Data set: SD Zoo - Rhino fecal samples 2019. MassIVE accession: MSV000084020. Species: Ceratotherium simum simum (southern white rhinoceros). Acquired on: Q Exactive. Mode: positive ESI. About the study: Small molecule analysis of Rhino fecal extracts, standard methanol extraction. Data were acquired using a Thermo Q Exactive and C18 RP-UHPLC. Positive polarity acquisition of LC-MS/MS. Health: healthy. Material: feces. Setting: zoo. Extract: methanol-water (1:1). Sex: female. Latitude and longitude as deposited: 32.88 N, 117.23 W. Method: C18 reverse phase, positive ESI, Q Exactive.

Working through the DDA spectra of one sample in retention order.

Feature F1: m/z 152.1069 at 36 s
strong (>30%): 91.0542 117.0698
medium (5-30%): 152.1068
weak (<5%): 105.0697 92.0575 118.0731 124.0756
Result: The ion is C9H14NO+. Class: Benzene and substituted derivatives.
Annotated peaks: m/z 91.0542 C7H7+ (loss of C2H7NO) | m/z 105.0697 C8H9+ (loss of CH5NO) | m/z 117.0698 C9H9+ (loss of H2O + NH3) | m/z 152.1068 C9H14NO+ precursor

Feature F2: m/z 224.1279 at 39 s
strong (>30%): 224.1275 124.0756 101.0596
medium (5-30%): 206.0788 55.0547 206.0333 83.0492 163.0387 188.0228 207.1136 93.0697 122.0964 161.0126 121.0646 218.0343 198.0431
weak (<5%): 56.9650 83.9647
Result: The ion is C12H18NO3+.
Annotated peaks: m/z 55.0547 C4H7+ | m/z 83.0492 C5H7O+ | m/z 93.0697 C7H9+ | m/z 101.0596 C5H9O2+ | m/z 121.0646 C8H9O+ | m/z 122.0964 C8H12N+ | m/z 124.0756 C7H10NO+ | m/z 224.1275 C12H18NO3+ precursor

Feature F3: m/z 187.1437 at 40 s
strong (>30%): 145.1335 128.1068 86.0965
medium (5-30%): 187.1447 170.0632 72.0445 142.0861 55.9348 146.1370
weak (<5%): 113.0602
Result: Best structure, with high confidence: N-(5-acetamidopentyl)acetamide, CC(=O)NCCCCCNC(C)=O (C9H18N2O2, [M+H]+). Class: Carboxylic acids and derivatives.
Ranked candidates for C9H18N2O2 [M+H]+: N-(5-acetamidopentyl)acetamide, CC(=O)NCCCCCNC(C)=O, p=99% | not listed, p=1%
Annotated peaks: m/z 72.0445 C3H6NO+ | m/z 86.0965 C5H12N+ | m/z 113.0602 C6H9O2+ (loss of C3H10N2) | m/z 128.1068 C7H14NO+ (loss of C2H5NO) | m/z 142.0861 C7H12NO2+ (loss of C2H7N) | m/z 145.1335 C7H17N2O+ (loss of C2H2O) | m/z 187.1447 C9H19N2O2+ precursor

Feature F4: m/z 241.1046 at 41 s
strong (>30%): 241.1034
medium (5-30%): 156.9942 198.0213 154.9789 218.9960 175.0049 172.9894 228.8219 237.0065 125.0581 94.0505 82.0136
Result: No annotation.

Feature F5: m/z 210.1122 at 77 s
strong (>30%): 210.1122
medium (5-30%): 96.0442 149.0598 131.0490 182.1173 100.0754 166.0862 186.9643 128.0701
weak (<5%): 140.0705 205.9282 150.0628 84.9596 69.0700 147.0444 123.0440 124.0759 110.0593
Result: The ion is C11H16NO3+.
Annotated peaks: m/z 69.0700 C5H9+ | m/z 96.0442 C5H6NO+ | m/z 100.0754 C5H10NO+ | m/z 110.0593 C6H8NO+ | m/z 123.0440 C7H7O2+ (loss of C4H9NO) | m/z 124.0759 C7H10NO+ (loss of C4H6O2) | m/z 128.0701 C6H10NO2+ (loss of C5H6O) | m/z 131.0490 C9H7O+ (loss of C2H9NO2) | m/z 140.0705 C7H10NO2+ (loss of C4H6O) | m/z 147.0444 C9H7O2+ (loss of C2H9NO) | m/z 149.0598 C9H9O2+ (loss of C2H7NO) | m/z 166.0862 C9H12NO2+ (loss of C2H4O) | m/z 182.1173 C10H16NO2+ (loss of CO) | m/z 210.1122 C11H16NO3+ precursor

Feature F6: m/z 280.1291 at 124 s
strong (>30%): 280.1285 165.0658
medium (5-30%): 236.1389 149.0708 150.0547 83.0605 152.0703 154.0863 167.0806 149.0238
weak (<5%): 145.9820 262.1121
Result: Best formula C13H17N3O4 as [M+H]+; not identified further.
Annotated peaks: m/z 83.0605 C4H7N2+ | m/z 149.0238 C8H5O3+ | m/z 149.0708 C8H9N2O+ | m/z 150.0547 C8H8NO2+ | m/z 152.0703 C8H10NO2+ | m/z 154.0863 C8H12NO2+ | m/z 165.0658 C8H9N2O2+ | m/z 167.0806 C8H11N2O2+ | m/z 236.1389 C12H18N3O2+ (loss of CO2) | m/z 280.1285 C13H18N3O4+ precursor

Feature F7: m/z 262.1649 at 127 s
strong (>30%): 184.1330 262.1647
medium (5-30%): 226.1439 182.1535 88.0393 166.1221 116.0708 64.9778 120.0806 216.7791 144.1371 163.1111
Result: Ion C12H24NO5+, likely [M+H]+ of C12H23NO5; structure open.
Annotated peaks: m/z 88.0393 C3H6NO2+ | m/z 116.0708 C5H10NO2+ | m/z 120.0806 C8H10N+ | m/z 163.1111 C11H15O+ (loss of CH9NO4) | m/z 166.1221 C10H16NO+ (loss of C2H8O4) | m/z 182.1535 C11H20NO+ (loss of CH4O4) | m/z 184.1330 C10H18NO2+ (loss of C2H6O3) | m/z 226.1439 C12H20NO3+ (loss of 2 H2O) | m/z 262.1647 C12H24NO5+ precursor

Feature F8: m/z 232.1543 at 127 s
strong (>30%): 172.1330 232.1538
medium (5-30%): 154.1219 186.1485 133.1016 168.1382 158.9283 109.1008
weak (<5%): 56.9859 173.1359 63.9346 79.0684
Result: The ion is C11H22NO4+.
Annotated peaks: m/z 109.1008 C8H13+ | m/z 133.1016 C10H13+ (loss of CH9NO4) | m/z 154.1219 C9H16NO+ (loss of C2H6O3) | m/z 168.1382 C10H18NO+ (loss of CH2O2 + H2O) | m/z 172.1330 C9H18NO2+ (loss of C2H4O2) | m/z 186.1485 C10H20NO2+ (loss of CH2O2) | m/z 232.1538 C11H22NO4+ precursor

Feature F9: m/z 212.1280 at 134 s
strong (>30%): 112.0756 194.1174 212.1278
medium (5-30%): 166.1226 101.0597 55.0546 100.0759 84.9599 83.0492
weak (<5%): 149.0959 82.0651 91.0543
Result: The ion is C11H18NO3+.
Annotated peaks: m/z 55.0546 C4H7+ | m/z 83.0492 C5H7O+ | m/z 100.0759 C5H10NO+ | m/z 101.0597 C5H9O2+ | m/z 112.0756 C6H10NO+ | m/z 149.0959 C10H13O+ (loss of CH5NO2) | m/z 166.1226 C10H16NO+ (loss of CH2O2) | m/z 194.1174 C11H16NO2+ (loss of H2O) | m/z 212.1278 C11H18NO3+ precursor

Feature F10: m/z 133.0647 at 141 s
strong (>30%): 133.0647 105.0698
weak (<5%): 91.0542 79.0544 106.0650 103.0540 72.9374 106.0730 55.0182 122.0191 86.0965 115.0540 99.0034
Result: The ion is C9H9O+.
Annotated peaks: m/z 79.0544 C6H7+ (loss of C3H2O) | m/z 91.0542 C7H7+ (loss of C2H2O) | m/z 103.0540 C8H7+ (loss of CH2O) | m/z 105.0698 C8H9+ (loss of CO) | m/z 133.0647 C9H9O+ precursor

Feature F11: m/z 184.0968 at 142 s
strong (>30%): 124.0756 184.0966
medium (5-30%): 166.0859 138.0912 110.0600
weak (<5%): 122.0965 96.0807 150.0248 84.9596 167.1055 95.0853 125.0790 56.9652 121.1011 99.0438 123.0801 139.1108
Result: Ion C9H14NO3+, likely [M+H]+ of C9H13NO3; structure open.
Ranked candidates for C9H13NO3 [M+H]+: CC1(C)OC(=O)C2C(=O)NCCC21, p=7% | O=C(O)CC12CCCN1C(=O)CC2 (in silico), p=4% | not listed, p=89%
Annotated peaks: m/z 96.0807 C6H10N+ (loss of C3H4O3) | m/z 110.0600 C6H8NO+ (loss of C3H6O2) | m/z 122.0965 C8H12N+ (loss of CH2O3) | m/z 124.0756 C7H10NO+ (loss of C2H4O2) | m/z 138.0912 C8H12NO+ (loss of CH2O2) | m/z 166.0859 C9H12NO2+ (loss of H2O) | m/z 184.0966 C9H14NO3+ precursor

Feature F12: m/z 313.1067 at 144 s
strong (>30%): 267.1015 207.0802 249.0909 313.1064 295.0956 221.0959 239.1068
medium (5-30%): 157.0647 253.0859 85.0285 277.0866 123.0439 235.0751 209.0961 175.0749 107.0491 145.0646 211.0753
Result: The ion is C18H17O5+.
Annotated peaks: m/z 85.0285 C4H5O2+ | m/z 107.0491 C7H7O+ | m/z 123.0439 C7H7O2+ | m/z 145.0646 C10H9O+ | m/z 157.0647 C11H9O+ | m/z 175.0749 C11H11O2+ | m/z 207.0802 C15H11O+ | m/z 209.0961 C15H13O+ | m/z 211.0753 C14H11O2+ | m/z 221.0959 C16H13O+ (loss of C2H4O4) | m/z 235.0751 C16H11O2+ (loss of C2H6O3) | m/z 239.1068 C16H15O2+ (loss of C2H2O3) | m/z 249.0909 C17H13O2+ (loss of CH2O2 + H2O) | m/z 253.0859 C16H13O3+ (loss of C2H4O2) | m/z 267.1015 C17H15O3+ (loss of CH2O2) | m/z 277.0866 C18H13O3+ (loss of 2 H2O) | m/z 295.0956 C18H15O4+ (loss of H2O) | m/z 313.1064 C18H17O5+ precursor
